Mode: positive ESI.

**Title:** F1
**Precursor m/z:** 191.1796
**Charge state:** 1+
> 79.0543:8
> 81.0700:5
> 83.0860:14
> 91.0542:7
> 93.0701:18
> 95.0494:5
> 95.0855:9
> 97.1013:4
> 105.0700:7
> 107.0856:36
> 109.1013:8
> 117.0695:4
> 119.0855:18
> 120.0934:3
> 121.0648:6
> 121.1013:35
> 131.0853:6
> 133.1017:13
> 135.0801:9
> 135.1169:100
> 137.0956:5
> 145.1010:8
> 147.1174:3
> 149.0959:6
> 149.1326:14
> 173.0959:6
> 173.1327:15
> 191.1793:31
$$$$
Ion formula C14H23+; adduct and structure open. (p = 1.00). Elutes at 9.8 min.
Assigned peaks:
  79.0543 C6H7+
  81.0700 C6H9+
  83.0860 C6H11+
  91.0542 C7H7+
  93.0701 C7H9+
  95.0855 C7H11+
  105.0700 C8H9+
  107.0856 C8H11+
  109.1013 C8H13+
  119.0855 C9H11+
  121.1013 C9H13+
  133.1017 C10H13+
  135.1169 C10H15+
  149.1326 C11H17+
  191.1793 precursor

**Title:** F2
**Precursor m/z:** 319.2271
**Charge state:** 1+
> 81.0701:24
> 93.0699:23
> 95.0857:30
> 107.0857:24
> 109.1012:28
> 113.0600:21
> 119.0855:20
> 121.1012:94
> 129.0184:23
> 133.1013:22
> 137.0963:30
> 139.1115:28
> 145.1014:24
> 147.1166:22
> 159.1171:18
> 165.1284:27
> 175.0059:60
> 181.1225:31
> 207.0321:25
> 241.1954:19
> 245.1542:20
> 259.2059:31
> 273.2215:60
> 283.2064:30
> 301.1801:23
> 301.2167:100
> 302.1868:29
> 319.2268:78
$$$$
Ion formula C20H31O3+; adduct and structure open. (p = 1.00). Elutes at 9.8 min.
Possible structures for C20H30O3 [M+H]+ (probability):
  Isosteviol, CC12CCC3C(CCC4C(C)(C(=O)O)CCCC34C)(CC1=O)C2, p=13%
  Steviol, C=C1CC23CCC4C(C)(C(=O)O)CCCC4(C)C2CCC1(O)C3, p=4%
  4-hydroxy-all-trans-13,14-dihydroretinoic acid, CC(C=CC1=C(C)C(O)CCC1(C)C)=CC=CC(C)CC(=O)O, p=3%
  other, p=80%
Assigned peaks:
  81.0701 C6H9+
  93.0699 C7H9+
  95.0857 C7H11+
  107.0857 C8H11+
  109.1012 C8H13+
  113.0600 C6H9O2+
  119.0855 C9H11+
  121.1012 C9H13+
  133.1013 C10H13+
  137.0963 C9H13O+
  139.1115 C9H15O+
  145.1014 C11H13+
  147.1166 C11H15+
  159.1171 C12H15+
  165.1284 C11H17O+
  181.1225 C11H17O2+
  241.1954 C18H25+
  245.1542 C16H21O2+
  259.2059 C18H27O+
  273.2215 C19H29O+
  283.2064 C20H27O+
  301.2167 C20H29O2+
  319.2268 precursor

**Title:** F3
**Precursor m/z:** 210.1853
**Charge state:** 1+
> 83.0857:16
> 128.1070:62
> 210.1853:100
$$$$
C13H24NO+; most likely C13H23NO as [M+H]+. No structure assigned. (p = 0.91). Elutes at 9.9 min.
Assigned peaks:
  83.0857 C6H11+
  128.1070 C7H14NO+
  210.1853 precursor

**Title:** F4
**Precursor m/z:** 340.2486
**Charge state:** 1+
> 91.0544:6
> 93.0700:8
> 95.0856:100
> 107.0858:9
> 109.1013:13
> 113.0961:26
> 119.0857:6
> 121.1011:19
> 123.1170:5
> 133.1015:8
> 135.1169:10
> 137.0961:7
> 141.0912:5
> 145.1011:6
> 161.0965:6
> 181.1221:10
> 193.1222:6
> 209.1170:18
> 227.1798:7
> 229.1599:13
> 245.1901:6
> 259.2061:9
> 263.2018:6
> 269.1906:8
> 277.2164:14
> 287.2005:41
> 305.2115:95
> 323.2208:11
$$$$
C19H34NO4+; most likely C19H30O4 as [M+NH4]+. No structure assigned. (p = 0.97). Elutes at 9.9 min.
Assigned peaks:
  91.0544 C7H7+
  93.0700 C7H9+
  95.0856 C7H11+
  107.0858 C8H11+
  109.1013 C8H13+
  113.0961 C7H13O+
  119.0857 C9H11+
  121.1011 C9H13+
  123.1170 C9H15+
  133.1015 C10H13+
  135.1169 C10H15+
  137.0961 C9H13O+
  141.0912 C8H13O2+
  145.1011 C11H13+
  161.0965 C11H13O+
  181.1221 C11H17O2+
  193.1222 C12H17O2+
  209.1170 C12H17O3+
  227.1798 C17H23+
  245.1901 C17H25O+
  259.2061 C18H27O+
  263.2018 C17H27O2+
  269.1906 C19H25O+
  277.2164 C18H29O2+
  287.2005 C19H27O2+
  305.2115 C19H29O3+

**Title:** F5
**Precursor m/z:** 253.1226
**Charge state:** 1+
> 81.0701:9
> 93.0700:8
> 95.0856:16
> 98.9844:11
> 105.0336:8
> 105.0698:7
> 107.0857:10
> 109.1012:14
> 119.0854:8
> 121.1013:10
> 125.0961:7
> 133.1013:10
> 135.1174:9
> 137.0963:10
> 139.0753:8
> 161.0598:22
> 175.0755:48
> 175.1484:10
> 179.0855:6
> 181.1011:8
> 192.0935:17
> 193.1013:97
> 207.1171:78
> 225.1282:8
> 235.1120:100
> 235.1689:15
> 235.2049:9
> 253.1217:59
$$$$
Ion formula C17H17O2+; adduct and structure open. (p = 1.00). Elutes at 9.9 min.
Assigned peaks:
  81.0701 C6H9+
  93.0700 C7H9+
  95.0856 C7H11+
  105.0336 C7H5O+
  105.0698 C8H9+
  107.0857 C8H11+
  119.0854 C9H11+
  121.1013 C9H13+
  133.1013 C10H13+
  137.0963 C9H13O+
  139.0753 C8H11O2+
  161.0598 C10H9O2+
  175.0755 C11H11O2+
  179.0855 C14H11+
  181.1011 C14H13+
  192.0935 C15H12+•
  193.1013 C15H13+
  207.1171 C16H15+
  225.1282 C16H17O+
  235.1120 C17H15O+
  253.1217 precursor

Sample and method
Source given for the study: environmental samples
MS platform: Q Exactive
Setting: coral reef
Material: reef water dissolved organic matter
Title: Moorea2021 Diel PearlJam Recharge
MassIVE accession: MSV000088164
